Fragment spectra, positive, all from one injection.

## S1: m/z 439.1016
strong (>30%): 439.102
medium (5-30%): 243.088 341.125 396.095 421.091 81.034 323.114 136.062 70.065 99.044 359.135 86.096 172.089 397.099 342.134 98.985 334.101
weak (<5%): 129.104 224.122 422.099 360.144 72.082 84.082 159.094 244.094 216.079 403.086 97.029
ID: Likely formula C17H19N4O8P ([M+H]+, ion C17H20N4O8P+). tR 1.9 min.
Fragment ions: 439.102 = C17H20N4O8P+ (precursor); 422.099 = C17H19N4O7P+•; 421.091 = C17H18N4O7P+ (loss of H2O); 396.095 = C16H19N3O7P+ (loss of HNCO); 360.144 = C17H20N4O5+•; 359.135 = C17H19N4O5+ (loss of HPO3); 342.134 = C17H18N4O4+•; 341.125 = C17H17N4O4+ (loss of H3PO4); 216.079 = C9H15NO3P+; 136.062 = C7H8N2O+•; 99.044 = C5H7O2+; 97.029 = C5H5O2+; 86.096 = C5H12N+; 84.082 = C5H10N+; 81.034 = C5H5O+; 72.082 = C4H10N+; 70.065 = C4H8N+
Ranked candidates: Cc1cc2nc3c(O)nc(=O)nc-3n(CC(O)C(O)C3COP(=O)(O)O3)c2cc1C as [M+H]+, p=17%; flavin mononucleotide, Cc1cc2nc3c(O)nc(=O)nc-3n(CC(O)C(O)C(O)COP(=O)(O)O)c2cc1C as [M+H-H2O]+, p=4%; not listed, p=79%

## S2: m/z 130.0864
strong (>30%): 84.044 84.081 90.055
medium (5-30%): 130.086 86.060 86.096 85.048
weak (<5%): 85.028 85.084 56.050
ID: Likely formula C6H11NO2 ([M+H]+, ion C6H12NO2+). tR 0.3 min.
Fragment ions: 130.086 = C6H12NO2+ (precursor); 90.055 = C3H8NO2+ (loss of C3H4); 86.096 = C5H12N+ (loss of CO2); 86.060 = C4H8NO+ (loss of C2H4O); 84.081 = C5H10N+ (loss of CH2O2); 84.044 = C4H6NO+ (loss of C2H6O)
Ranked candidates for C6H11NO2 [M+H]+: Pipecolic acid, O=C(O)C1CCCCN1, p=33%; not listed, p=67%

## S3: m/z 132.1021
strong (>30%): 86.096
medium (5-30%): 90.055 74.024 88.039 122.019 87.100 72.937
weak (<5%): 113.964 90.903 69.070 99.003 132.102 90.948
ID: Likely formula C6H13NO2 ([M+H]+, ion C6H14NO2+). tR 1.0 min.
Fragment ions: 132.102 = C6H14NO2+ (precursor); 90.055 = C3H8NO2+ (loss of C3H6); 88.039 = C3H6NO2+ (loss of C3H8); 86.096 = C5H12N+ (loss of CH2O2); 74.024 = C2H4NO2+ (loss of C4H10)
Ranked candidates for C6H13NO2 [M+H]+: Leucine, CC(C)CC(N)C(=O)O, p=29%; Isoleucine, CCC(C)C(N)C(=O)O, p=13%; Norleucine, CCCCC(N)C(=O)O, p=3%; not listed, p=55%

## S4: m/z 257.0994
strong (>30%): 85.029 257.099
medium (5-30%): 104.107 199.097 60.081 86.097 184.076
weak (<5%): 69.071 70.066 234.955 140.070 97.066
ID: Likely formula C10H18O6 ([M+Na]+, ion C10H18NaO6+). This ion alone may not settle the call. tR 2.0 min.
Fragment ions: 257.099 = C10H18NaO6+ (precursor); 199.097 = C10H15O4+ (loss of H3NaO2); 85.029 = C4H5O2+; 69.071 = C5H9+

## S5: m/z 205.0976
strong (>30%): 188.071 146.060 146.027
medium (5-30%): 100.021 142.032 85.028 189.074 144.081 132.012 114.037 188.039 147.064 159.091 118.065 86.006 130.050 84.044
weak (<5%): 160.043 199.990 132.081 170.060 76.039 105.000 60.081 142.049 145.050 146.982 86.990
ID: Likely formula C11H12N2O2 ([M+H]+, ion C11H13N2O2+). tR 0.9 min.
Fragment ions: 188.071 = C11H10NO2+ (loss of NH3); 159.091 = C10H11N2+ (loss of CH2O2); 146.060 = C9H8NO+ (loss of C2H5NO); 144.081 = C10H10N+ (loss of CH3NO2); 132.081 = C9H10N+ (loss of C2H3NO2); 118.065 = C8H8N+ (loss of C3H5NO2); 85.028 = C4H5O2+; 84.044 = C4H6NO+
Ranked candidates for C11H12N2O2 [M+H]+: 2-(1H-indol-3-ylmethylamino)acetic acid, O=C(O)CNCc1c[nH]c2ccccc12, p=47%; Tryptophan, NC(Cc1c[nH]c2ccccc12)C(=O)O, p=18%; not listed, p=35%

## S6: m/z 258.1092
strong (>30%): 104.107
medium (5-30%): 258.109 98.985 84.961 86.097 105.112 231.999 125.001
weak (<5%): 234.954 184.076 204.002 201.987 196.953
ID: Composition C8H21NO6P+; not identified further. tR 1.3 min.
Fragment ions: 258.109 = C8H21NO6P+ (precursor); 125.001 = C2H6O4P+; 104.107 = C5H14NO+; 98.985 = H4O4P+; 86.097 = C5H12N+

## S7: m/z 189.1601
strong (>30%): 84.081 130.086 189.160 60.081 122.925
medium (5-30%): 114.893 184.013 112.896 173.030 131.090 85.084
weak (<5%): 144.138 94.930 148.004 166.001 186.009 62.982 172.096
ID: Composition C9H21N2O2+; not identified further. tR 0.3 min.
Fragment ions: 189.160 = C9H21N2O2+ (precursor); 144.138 = C8H18NO+ (loss of CH3NO); 130.086 = C6H12NO2+ (loss of C3H9N); 84.081 = C5H10N+; 60.081 = C3H10N+

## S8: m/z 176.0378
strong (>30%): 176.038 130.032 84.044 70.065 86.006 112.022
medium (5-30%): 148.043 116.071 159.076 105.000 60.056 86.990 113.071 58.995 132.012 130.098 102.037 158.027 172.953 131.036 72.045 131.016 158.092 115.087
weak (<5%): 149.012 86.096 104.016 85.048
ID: Composition C6H10NO3S+; not identified further. tR 0.5 min.
Fragment ions: 176.038 = C6H10NO3S+ (precursor); 158.027 = C6H8NO2S+ (loss of H2O); 148.043 = C5H10NO2S+ (loss of CO); 132.012 = C4H6NO2S+ (loss of C2H4O); 131.016 = C5H7O2S+ (loss of CH3NO); 130.032 = C5H8NOS+ (loss of CH2O2); 116.071 = C5H10NO2+ (loss of COS); 112.022 = C5H6NS+ (loss of CH2O2 + H2O); 105.000 = C3H5O2S+ (loss of C3H5NO); 102.037 = C4H8NS+ (loss of C2H2O3); 86.990 = C3H3OS+ (loss of C3H7NO2); 86.006 = C3H4NS+ (loss of C3H6O3); 84.044 = C4H6NO+ (loss of C2H4O2S); 72.045 = C3H6NO+; 70.065 = C4H8N+; 58.995 = C2H3S+
Ranked candidates: 2-acetyl-1,3-thiazolidine-4-carboxylic acid, CC(=O)C1NC(C(=O)O)CS1 as [M+H]+, p=13%; Lactoylcysteine, CC(O)C(=O)NC(CS)C(=O)O as [M+H-H2O]+, p=3%; not listed, p=84%

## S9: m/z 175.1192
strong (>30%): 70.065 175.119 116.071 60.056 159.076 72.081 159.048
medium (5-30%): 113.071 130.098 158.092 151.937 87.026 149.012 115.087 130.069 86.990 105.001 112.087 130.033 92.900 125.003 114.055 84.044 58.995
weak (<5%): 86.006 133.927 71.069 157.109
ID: C6H14N4O2, [M+H]+: Arginine or an isomer (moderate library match). N=C(N)NCCCC(N)C(=O)O. tR 0.8 min.
Fragment ions: 175.119 = C6H15N4O2+ (precursor); 158.092 = C6H12N3O2+ (loss of NH3); 157.109 = C6H13N4O+ (loss of H2O); 130.098 = C5H12N3O+ (loss of CH3NO); 116.071 = C5H10NO2+ (loss of CH5N3); 115.087 = C5H11N2O+ (loss of CH4N2O); 113.071 = C5H9N2O+ (loss of CH6N2O); 112.087 = C5H10N3+ (loss of CH5NO2); 72.081 = C4H10N+; 70.065 = C4H8N+

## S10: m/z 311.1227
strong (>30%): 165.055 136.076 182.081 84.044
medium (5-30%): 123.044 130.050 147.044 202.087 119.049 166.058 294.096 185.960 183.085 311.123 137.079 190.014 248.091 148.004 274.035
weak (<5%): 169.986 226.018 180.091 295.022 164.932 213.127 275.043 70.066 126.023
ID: Neutral formula C14H18N2O6 ([M+H]+); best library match Glutamyltyrosine, SMILES NC(CCC(=O)NC(Cc1ccc(O)cc1)C(=O)O)C(=O)O. tR 0.7 min.
Fragment ions: 311.123 = C14H19N2O6+ (precursor); 294.096 = C14H16NO6+ (loss of NH3); 248.091 = C13H14NO4+ (loss of CH5NO2); 202.087 = C12H12NO2+; 182.081 = C9H12NO3+ (piece *NC(Cc1ccc(O)cc1)C(=O)O); 165.055 = C9H9O3+ (piece *C(Cc1ccc(O)cc1)C(=O)O); 147.044 = C9H7O2+; 136.076 = C8H10NO+ tyrosine immonium; 130.050 = C5H8NO3+ (piece *C(=O)CCC(N)C(=O)O); 123.044 = C7H7O2+; 119.049 = C8H7O+; 84.044 = C4H6NO+

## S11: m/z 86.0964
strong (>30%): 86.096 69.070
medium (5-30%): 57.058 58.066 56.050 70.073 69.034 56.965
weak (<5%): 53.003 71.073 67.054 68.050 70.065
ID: Composition C5H12N+; not identified further. May be an in-source fragment. tR 0.4 min.
Fragment ions: 86.096 = C5H12N+ (precursor); 69.070 = C5H9+ (loss of NH3); 58.066 = C3H8N+ (loss of C2H4); 56.050 = C3H6N+ (loss of C2H6)

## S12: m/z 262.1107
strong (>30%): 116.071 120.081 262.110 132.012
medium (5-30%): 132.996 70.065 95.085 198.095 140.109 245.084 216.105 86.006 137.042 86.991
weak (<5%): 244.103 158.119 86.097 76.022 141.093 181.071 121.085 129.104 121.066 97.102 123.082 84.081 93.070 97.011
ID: Likely formula C11H19NO4S ([M+H]+, ion C11H20NO4S+). Class: Carboxylic acids and derivatives. tR 2.0 min.
Fragment ions: 262.110 = C11H20NO4S+ (precursor); 245.084 = C11H17O4S+ (loss of NH3); 216.105 = C10H18NO2S+ (loss of CH2O2); 198.095 = C10H16NOS+ (loss of CH2O2 + H2O); 137.042 = C8H9S+; 132.996 = C4H5O3S+; 132.012 = C4H6NO2S+; 120.081 = C8H10N+; 116.071 = C5H10NO2+; 95.085 = C7H11+; 86.991 = C3H3OS+; 86.006 = C3H4NS+; 70.065 = C4H8N+
Ranked candidates for C11H19NO4S [M+H]+: O=C(O)CCCCCCC1NC(C(=O)O)CS1 (in silico), p=15%; not listed, p=85%

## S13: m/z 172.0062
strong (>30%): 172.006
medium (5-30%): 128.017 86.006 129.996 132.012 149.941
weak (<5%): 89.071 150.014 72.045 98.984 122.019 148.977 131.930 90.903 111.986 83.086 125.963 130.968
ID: Likely formula C6H5NO3S ([M+H]+, ion C6H6NO3S+). tR 1.2 min.
Fragment ions: 172.006 = C6H6NO3S+ (precursor); 129.996 = C4H4NO2S+ (loss of C2H2O); 128.017 = C5H6NOS+ (loss of CO2); 86.006 = C3H4NS+ (loss of C3H2O3); 72.045 = C3H6NO+ (loss of C3O2S)
Ranked candidates for C6H5NO3S [M+H]+: 2-acetyl-1,3-thiazole-5-carboxylic acid, CC(=O)c1ncc(C(=O)O)s1, p=30%; not listed, p=70%

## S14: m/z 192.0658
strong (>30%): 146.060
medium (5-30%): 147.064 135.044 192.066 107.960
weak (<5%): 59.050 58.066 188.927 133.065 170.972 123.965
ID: Likely formula C10H9NO3 ([M+H]+, ion C10H10NO3+). tR 1.7 min.
Fragment ions: 192.066 = C10H10NO3+ (precursor); 146.060 = C9H8NO+ (loss of CH2O2); 135.044 = C8H7O2+ (loss of C2H3NO)
Ranked candidates for C10H9NO3 [M+H]+: (2-oxo-2,3-dihydro-1H-indol-3-yl)acetic acid, O=C(O)CC1C(O)=Nc2ccccc21, p=22%; 3-oxo-2,4-dihydro-1H-quinoline-2-carboxylic acid, O=C(O)C1Nc2ccccc2CC1=O, p=6%; 2-oxo-1,2,3,4-tetrahydroquinoline-4-carboxylic acid, O=C(O)C1CC(O)=Nc2ccccc21, p=3%; 5-hydroxyindole-3-acetic acid, O=C(O)Cc1c[nH]c2ccc(O)cc12, p=3%; not listed, p=66%

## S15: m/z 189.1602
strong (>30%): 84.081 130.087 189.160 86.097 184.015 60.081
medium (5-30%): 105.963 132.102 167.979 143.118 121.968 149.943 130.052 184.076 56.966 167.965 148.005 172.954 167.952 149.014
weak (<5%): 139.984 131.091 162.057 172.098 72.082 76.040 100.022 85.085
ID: Composition C9H21N2O2+; not identified further. tR 0.8 min.
Fragment ions: 189.160 = C9H21N2O2+ (precursor); 143.118 = C7H15N2O+ (loss of C2H6O); 132.102 = C6H14NO2+ (loss of C3H7N); 130.087 = C6H12NO2+ (loss of C3H9N); 86.097 = C5H12N+; 84.081 = C5H10N+; 60.081 = C3H10N+

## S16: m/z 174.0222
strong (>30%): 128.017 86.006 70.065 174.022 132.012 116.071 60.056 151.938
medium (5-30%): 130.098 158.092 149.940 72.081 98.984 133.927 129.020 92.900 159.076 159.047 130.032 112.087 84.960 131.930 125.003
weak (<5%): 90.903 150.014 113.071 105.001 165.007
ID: Composition C6H8NO3S+; not identified further. tR 0.9 min.
Fragment ions: 174.022 = C6H8NO3S+ (precursor); 132.012 = C4H6NO2S+ (loss of C2H2O); 130.032 = C5H8NOS+ (loss of CO2); 128.017 = C5H6NOS+ (loss of CH2O2); 105.001 = C3H5O2S+ (loss of C3H3NO); 86.006 = C3H4NS+ (loss of C3H4O3); 70.065 = C4H8N+
Ranked candidates for C6H7NO3S [M+H]+: 7-oxo-4-thia-1-azabicyclo[3.2.0]heptane-2-carboxylic acid, O=C(O)C1CSC2CC(=O)N21, p=15%; CC(=O)C1=NC(C(=O)O)CS1 (in silico), p=15%; 7-oxo-4-thia-1-azabicyclo[3.2.0]heptane-3-carboxylic acid, O=C(O)C1CN2C(=O)CC2S1, p=8%; not listed, p=62%

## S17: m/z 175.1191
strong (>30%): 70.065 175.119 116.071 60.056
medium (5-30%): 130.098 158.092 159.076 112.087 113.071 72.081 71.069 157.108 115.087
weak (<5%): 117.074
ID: C6H14N4O2, seen as [M+H]+. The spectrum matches Arginine, N=C(N)NCCCC(N)C(=O)O (MSI level 2). tR 0.3 min.
Fragment ions: 175.119 = C6H15N4O2+ (precursor); 158.092 = C6H12N3O2+ (loss of NH3); 157.108 = C6H13N4O+ (loss of H2O); 130.098 = C5H12N3O+ (loss of CH3NO); 116.071 = C5H10NO2+ (piece *CCCC(N)C(=O)O); 115.087 = C5H11N2O+ (loss of CH4N2O); 113.071 = C5H9N2O+ (loss of CH6N2O); 112.087 = C5H10N3+ (loss of CH5NO2); 72.081 = C4H10N+; 70.065 = C4H8N+

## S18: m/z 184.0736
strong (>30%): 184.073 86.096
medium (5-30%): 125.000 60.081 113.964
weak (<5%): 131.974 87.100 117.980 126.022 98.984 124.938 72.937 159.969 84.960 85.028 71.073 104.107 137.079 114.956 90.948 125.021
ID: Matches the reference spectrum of Phosphocholine. Formula C5H14NO4P, ion [M+H]+, structure C[N+](C)(C)CCOP(=O)([O-])O. tR 0.6 min.
Fragment ions: 184.073 = C5H15NO4P+ (precursor); 125.000 = C2H6O4P+ (loss of C3H9N); 98.984 = H4O4P+ (loss of C5H11N); 86.096 = C5H12N+ (loss of H3PO4); 60.081 = C3H10N+ protonated trimethylamine

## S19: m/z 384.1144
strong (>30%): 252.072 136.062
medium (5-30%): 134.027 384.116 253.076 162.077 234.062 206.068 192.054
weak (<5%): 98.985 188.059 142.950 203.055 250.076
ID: Tentative: S-N6-succinyladenosine (C14H17N5O8, [M+H]+), C(CC(=O)O)(Nc1ncnc2c1ncn2C1OC(CO)C(O)C1O)C(=O)O, or a close isomer. tR 0.8 min.
Fragment ions: 384.116 = C14H18N5O8+ (precursor); 252.072 = C9H10N5O4+; 206.068 = C8H8N5O2+; 136.062 = C5H6N5+

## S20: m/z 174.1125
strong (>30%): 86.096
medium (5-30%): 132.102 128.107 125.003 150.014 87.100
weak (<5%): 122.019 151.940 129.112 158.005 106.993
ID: Likely formula C8H15NO3 ([M+H]+, ion C8H16NO3+). Class: Carboxylic acids and derivatives. tR 2.1 min.
Fragment ions: 132.102 = C6H14NO2+ (loss of C2H2O); 128.107 = C7H14NO+ (loss of CH2O2); 86.096 = C5H12N+ (loss of C3H4O3)
Ranked candidates for C8H15NO3 [M+H]+: N-acetyl-l-leucine, CC(=O)NC(CC(C)C)C(=O)O, p=19%; N-Acetyl-allo-isoleucine, CCC(C)C(NC(C)=O)C(=O)O, p=12%; N-acetyl-d-norleucine, CCCCC(NC(C)=O)C(=O)O, p=10%; not listed, p=59%

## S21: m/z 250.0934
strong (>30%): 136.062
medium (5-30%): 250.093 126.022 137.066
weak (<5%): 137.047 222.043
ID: Composition C10H12N5O3+; not identified further. tR 0.6 min.
Fragment ions: 250.093 = C10H12N5O3+ (precursor); 136.062 = C5H6N5+
Ranked candidates: Adenosine, Nc1ncnc2c1ncn2C1OC(CO)C(O)C1O as [M+H-H2O]+, p=30%; Nc1ncnc2c1ncn2C1OC(CO)=CC1O as [M+H]+, p=7%; 5-(6-aminopurin-9-yl)-3-hydroxyoxolane-2-carbaldehyde, Nc1ncnc2c1ncn2C1CC(O)C(C=O)O1 as [M+H]+, p=5%; not listed, p=58%

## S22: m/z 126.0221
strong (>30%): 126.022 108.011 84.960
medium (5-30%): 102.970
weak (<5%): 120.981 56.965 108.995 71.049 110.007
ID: C2H7NO3S, seen as [M+H]+; assigned to Taurine, NCCS(=O)(=O)O. Class: Organic sulfonic acids and derivatives. tR 0.6 min.
Fragment ions: 126.022 = C2H8NO3S+ (precursor); 108.011 = C2H6NO2S+ (loss of H2O)
Ranked candidates for C2H7NO3S [M+H]+: Taurine, NCCS(=O)(=O)O, p=90%; not listed, p=10%

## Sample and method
Source: Mus musculus
Mass spectrometer: Q-Exactive
Preparation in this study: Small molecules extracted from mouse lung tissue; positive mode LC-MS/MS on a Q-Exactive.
Material: lung tissue
Genotype: LDLR knockout
Treatment: air control
Method: positive mode LC-MS/MS, Q-Exactive
Medium: high-fat diet
Latitude and longitude as deposited: 32.84 N, 117.26 W
Setting: On counter
Time: 8 weeks
Project: Mouse Lung Tissue Extract
